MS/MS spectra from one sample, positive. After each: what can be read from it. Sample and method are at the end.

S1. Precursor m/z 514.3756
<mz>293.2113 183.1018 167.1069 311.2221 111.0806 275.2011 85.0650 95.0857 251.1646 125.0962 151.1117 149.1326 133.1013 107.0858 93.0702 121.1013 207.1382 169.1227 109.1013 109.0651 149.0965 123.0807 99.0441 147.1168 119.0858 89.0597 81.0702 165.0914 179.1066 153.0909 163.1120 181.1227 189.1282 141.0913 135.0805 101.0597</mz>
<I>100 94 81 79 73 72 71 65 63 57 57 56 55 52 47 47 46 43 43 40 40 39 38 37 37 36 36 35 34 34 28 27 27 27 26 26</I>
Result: Ion C28H52NO7+, likely [M+NH4]+ of C28H48O7; structure open. Confidence 0.91. It comes off at 11.0 min.
Peak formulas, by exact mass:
311.2221 C18H31O4+
293.2113 C18H29O3+
275.2011 C18H27O2+
251.1646 C15H23O3+
207.1382 C13H19O2+
189.1282 C13H17O+
183.1018 C10H15O3+
181.1227 C11H17O2+
179.1066 C11H15O2+
169.1227 C10H17O2+
163.1120 C11H15O+
149.1326 C11H17+
147.1168 C11H15+
141.0913 C8H13O2+
119.0858 C9H11+
111.0806 C7H11O+
109.1013 C8H13+
109.0651 C7H9O+
107.0858 C8H11+
101.0597 C5H9O2+
99.0441 C5H7O2+
95.0857 C7H11+
93.0702 C7H9+
85.0650 C5H9O+
81.0702 C6H9+

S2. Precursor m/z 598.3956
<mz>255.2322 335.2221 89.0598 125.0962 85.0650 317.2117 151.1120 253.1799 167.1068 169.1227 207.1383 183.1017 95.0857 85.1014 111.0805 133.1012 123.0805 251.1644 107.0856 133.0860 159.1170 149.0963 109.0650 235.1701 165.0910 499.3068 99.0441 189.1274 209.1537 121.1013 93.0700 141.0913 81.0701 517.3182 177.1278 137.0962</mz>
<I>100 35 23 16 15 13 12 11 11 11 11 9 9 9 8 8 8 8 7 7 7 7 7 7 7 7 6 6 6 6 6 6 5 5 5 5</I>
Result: Ion C32H56NO9+, likely [M+NH4]+ of C32H52O9; structure open. Confidence 0.97. It comes off at 11.1 min.
Peak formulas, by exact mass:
499.3068 C30H43O6+ loss of C2H13NO3
335.2221 C20H31O4+
317.2117 C20H29O3+
255.2322 C16H31O2+
253.1799 C15H25O3+
251.1644 C15H23O3+
235.1701 C15H23O2+
209.1537 C13H21O2+
207.1383 C13H19O2+
189.1274 C13H17O+
183.1017 C10H15O3+
177.1278 C12H17O+
169.1227 C10H17O2+
159.1170 C12H15+
141.0913 C8H13O2+
111.0805 C7H11O+
109.0650 C7H9O+
107.0856 C8H11+
99.0441 C5H7O2+
95.0857 C7H11+
93.0700 C7H9+
85.1014 C6H13+
85.0650 C5H9O+
81.0701 C6H9+

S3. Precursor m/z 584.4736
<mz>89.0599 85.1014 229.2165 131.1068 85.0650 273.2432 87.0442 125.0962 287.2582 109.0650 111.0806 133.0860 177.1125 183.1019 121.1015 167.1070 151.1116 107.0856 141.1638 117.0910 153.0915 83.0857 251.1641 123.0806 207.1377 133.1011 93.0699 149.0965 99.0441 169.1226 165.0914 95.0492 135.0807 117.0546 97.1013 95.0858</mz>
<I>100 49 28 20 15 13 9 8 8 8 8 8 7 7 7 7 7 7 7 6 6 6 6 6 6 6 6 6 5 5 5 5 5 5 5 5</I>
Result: Ion C30H66NO9+, likely [M+NH4]+ of C30H62O9; structure open. Class: Organooxygen compounds. Confidence 0.93. It comes off at 11.2 min.
Peak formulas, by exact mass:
287.2582 C17H35O3+
273.2432 C16H33O3+
251.1641 C15H23O3+
229.2165 C14H29O2+
207.1377 C13H19O2+
183.1019 C10H15O3+
177.1125 C8H17O4+
169.1226 C10H17O2+
141.1638 C10H21+
131.1068 C7H15O2+
117.0910 C6H13O2+
117.0546 C5H9O3+
111.0806 C7H11O+
109.0650 C7H9O+
107.0856 C8H11+
99.0441 C5H7O2+
97.1013 C7H13+
95.0858 C7H11+
95.0492 C6H7O+
93.0699 C7H9+
89.0599 C4H9O2+
87.0442 C4H7O2+
85.1014 C6H13+
85.0650 C5H9O+
83.0857 C6H11+

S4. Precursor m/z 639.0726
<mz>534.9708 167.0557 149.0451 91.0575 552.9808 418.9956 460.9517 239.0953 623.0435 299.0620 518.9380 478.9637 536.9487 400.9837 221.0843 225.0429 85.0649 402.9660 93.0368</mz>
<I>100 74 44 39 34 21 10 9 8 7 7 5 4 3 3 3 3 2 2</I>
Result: No annotation. It comes off at 11.4 min.

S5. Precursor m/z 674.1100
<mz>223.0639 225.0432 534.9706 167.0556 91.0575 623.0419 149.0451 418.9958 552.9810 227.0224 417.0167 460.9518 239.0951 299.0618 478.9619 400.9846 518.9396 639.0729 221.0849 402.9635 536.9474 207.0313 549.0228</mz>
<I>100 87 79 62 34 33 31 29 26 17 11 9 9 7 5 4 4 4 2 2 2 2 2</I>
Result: Unknown. It comes off at 11.4 min.

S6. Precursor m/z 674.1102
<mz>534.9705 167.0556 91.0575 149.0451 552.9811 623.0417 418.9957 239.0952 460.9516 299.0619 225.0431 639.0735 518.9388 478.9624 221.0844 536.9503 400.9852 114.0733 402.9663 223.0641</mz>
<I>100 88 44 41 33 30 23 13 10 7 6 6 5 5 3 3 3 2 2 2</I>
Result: Not annotated. It comes off at 11.5 min.

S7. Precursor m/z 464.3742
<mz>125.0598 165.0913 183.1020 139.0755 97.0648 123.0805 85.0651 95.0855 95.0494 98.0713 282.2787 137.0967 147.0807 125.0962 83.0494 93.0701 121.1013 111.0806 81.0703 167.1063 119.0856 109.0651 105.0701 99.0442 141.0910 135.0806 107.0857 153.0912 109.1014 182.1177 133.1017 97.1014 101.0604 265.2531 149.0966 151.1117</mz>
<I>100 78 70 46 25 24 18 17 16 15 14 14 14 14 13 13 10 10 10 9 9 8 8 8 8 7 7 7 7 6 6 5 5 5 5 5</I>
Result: Tentative composition C28H50NO4+. Confidence 0.67. It comes off at 11.5 min.
Peak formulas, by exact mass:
282.2787 C18H36NO+
265.2531 C18H33O+
183.1020 C10H15O3+
182.1177 C10H16NO2+
147.0807 C10H11O+
141.0910 C8H13O2+
119.0856 C9H11+
111.0806 C7H11O+
109.1014 C8H13+
109.0651 C7H9O+
107.0857 C8H11+
105.0701 C8H9+
101.0604 C5H9O2+
99.0442 C5H7O2+
97.1014 C7H13+
97.0648 C6H9O+
95.0855 C7H11+
95.0494 C6H7O+
93.0701 C7H9+
85.0651 C5H9O+
83.0494 C5H7O+
81.0703 C6H9+

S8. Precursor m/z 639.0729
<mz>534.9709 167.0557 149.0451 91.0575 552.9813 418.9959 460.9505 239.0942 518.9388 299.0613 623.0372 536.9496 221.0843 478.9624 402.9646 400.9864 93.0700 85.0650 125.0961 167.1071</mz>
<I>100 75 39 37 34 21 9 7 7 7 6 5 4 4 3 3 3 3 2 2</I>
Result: Unassigned. It comes off at 11.6 min.

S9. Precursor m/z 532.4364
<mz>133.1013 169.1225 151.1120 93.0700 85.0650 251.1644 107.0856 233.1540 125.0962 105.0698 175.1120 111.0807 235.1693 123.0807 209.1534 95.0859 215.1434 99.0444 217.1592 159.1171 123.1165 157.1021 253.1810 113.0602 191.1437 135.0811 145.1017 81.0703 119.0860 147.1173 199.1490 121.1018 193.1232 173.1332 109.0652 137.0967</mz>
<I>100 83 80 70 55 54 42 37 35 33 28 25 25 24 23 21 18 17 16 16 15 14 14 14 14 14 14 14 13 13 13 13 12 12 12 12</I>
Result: The ion is C33H58NO4+. Confidence 0.97. It comes off at 11.8 min.
Peak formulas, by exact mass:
251.1644 C15H23O3+
235.1693 C15H23O2+
233.1540 C15H21O2+
217.1592 C15H21O+
215.1434 C15H19O+
209.1534 C13H21O2+
199.1490 C15H19+
193.1232 C12H17O2+
191.1437 C13H19O+
175.1120 C12H15O+
173.1332 C13H17+
169.1225 C10H17O2+
159.1171 C12H15+
157.1021 C12H13+
147.1173 C11H15+
123.1165 C9H15+
119.0860 C9H11+
113.0602 C6H9O2+
111.0807 C7H11O+
109.0652 C7H9O+
107.0856 C8H11+
105.0698 C8H9+
99.0444 C5H7O2+
95.0859 C7H11+
93.0700 C7H9+
85.0650 C5H9O+
81.0703 C6H9+

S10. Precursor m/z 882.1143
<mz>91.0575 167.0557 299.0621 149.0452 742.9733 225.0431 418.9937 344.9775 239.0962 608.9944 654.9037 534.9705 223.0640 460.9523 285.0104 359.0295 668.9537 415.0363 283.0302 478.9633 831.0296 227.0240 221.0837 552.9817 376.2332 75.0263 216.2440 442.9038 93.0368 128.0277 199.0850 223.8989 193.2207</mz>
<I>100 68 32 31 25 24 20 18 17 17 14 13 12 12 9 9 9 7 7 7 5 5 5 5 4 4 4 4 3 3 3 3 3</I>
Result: No confident match or formula. It comes off at 11.9 min.

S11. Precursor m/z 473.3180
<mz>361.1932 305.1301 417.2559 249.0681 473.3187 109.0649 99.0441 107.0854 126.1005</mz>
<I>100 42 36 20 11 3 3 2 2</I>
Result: Ion C29H46O3P+, likely [M+H]+ of C29H45O3P; structure open. Class: Benzene and substituted derivatives. Confidence 0.91. It comes off at 12.0 min.
Chance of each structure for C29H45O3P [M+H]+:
CC(C)(C)c1ccc(OP(C)(=O)Oc2ccc(C(C)(C)C)cc2C(C)(C)C)c(C(C)(C)C)c1: 0.25
bis(2,4-ditert-butylphenyl) methyl phosphite, COP(Oc1ccc(C(C)(C)C)cc1C(C)(C)C)Oc1ccc(C(C)(C)C)cc1C(C)(C)C: 0.14
Cc1cc(C(C)(C)C)c(OP(O)Oc2ccc(C(C)(C)C)cc2C(C)(C)C)c(C(C)(C)C)c1: 0.11
something else: 0.50
Peak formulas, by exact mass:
473.3187 precursor
417.2559 C25H38O3P+ loss of C4H8
361.1932 C21H30O3P+
305.1301 C17H22O3P+
249.0681 C13H14O3P+

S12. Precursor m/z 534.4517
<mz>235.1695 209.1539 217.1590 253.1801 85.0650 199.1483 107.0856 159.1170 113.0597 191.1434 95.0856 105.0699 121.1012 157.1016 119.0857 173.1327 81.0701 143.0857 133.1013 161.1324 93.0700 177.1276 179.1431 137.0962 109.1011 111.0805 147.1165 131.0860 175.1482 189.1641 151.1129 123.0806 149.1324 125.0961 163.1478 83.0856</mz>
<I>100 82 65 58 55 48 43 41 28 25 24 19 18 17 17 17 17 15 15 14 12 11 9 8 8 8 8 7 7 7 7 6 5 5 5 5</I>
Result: The ion is C33H60NO4+. Confidence 0.97. It comes off at 12.3 min.
Peak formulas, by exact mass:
253.1801 C15H25O3+
235.1695 C15H23O2+
217.1590 C15H21O+
209.1539 C13H21O2+
199.1483 C15H19+
191.1434 C13H19O+
189.1641 C14H21+
179.1431 C12H19O+
177.1276 C12H17O+
175.1482 C13H19+
173.1327 C13H17+
163.1478 C12H19+
161.1324 C12H17+
159.1170 C12H15+
157.1016 C12H13+
149.1324 C11H17+
147.1165 C11H15+
143.0857 C11H11+
131.0860 C10H11+
119.0857 C9H11+
113.0597 C6H9O2+
111.0805 C7H11O+
109.1011 C8H13+
107.0856 C8H11+
105.0699 C8H9+
95.0856 C7H11+
93.0700 C7H9+
85.0650 C5H9O+
83.0856 C6H11+
81.0701 C6H9+

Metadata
Source given for the study: environmental samples
Acquired on: Q Exactive
Study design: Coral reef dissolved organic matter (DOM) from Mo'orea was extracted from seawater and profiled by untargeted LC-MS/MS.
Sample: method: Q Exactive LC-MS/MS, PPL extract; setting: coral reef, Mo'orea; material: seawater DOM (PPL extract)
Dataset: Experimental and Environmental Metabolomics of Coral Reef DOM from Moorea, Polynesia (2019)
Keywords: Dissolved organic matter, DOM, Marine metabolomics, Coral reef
